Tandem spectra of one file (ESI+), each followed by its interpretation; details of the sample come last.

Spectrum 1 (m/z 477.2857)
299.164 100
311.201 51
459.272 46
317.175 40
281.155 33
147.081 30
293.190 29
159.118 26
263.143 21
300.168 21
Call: The ion is C27H41O7+. Estimated probability 0.98. RT 3.1 min.
Fragment ions: 147.081 = C10H11O+; 299.164 = C19H23O3+; 311.201 = C21H27O2+; 317.175 = C19H25O4+; 459.272 = C27H39O6+ (loss of H2O)

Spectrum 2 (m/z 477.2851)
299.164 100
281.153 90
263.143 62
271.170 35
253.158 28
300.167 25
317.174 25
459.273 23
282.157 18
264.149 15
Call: The ion is C27H41O7+. Estimated probability 0.98. RT 3.4 min.
Fragment ions: 253.158 = C18H21O+; 271.170 = C18H23O2+; 299.164 = C19H23O3+; 317.174 = C19H25O4+; 459.273 = C27H39O6+ (loss of H2O)

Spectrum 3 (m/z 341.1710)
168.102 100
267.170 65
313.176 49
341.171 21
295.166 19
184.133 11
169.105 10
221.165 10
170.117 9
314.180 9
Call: Likely formula C16H24N2O6 ([M+H]+, ion C16H25N2O6+). Estimated probability 0.85. RT 3.5 min.
Fragment ions: 168.102 = C9H14NO2+; 170.117 = C9H16NO2+; 184.133 = C10H18NO2+; 221.165 = C13H21N2O+; 267.170 = C14H23N2O3+ (loss of C2H2O3); 295.166 = C15H23N2O4+ (loss of CH2O2); 313.176 = C15H25N2O5+ (loss of CO); 341.171 = C16H25N2O6+ precursor

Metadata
Organism: Pyrenochaetopsis leptospora
Mass spectrometer: impact HD
Preparation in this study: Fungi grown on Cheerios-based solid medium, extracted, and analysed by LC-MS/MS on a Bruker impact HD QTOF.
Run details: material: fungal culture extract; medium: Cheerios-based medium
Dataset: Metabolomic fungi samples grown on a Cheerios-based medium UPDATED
Keywords: Metabolomic, fungi, Microbes, Cheerios
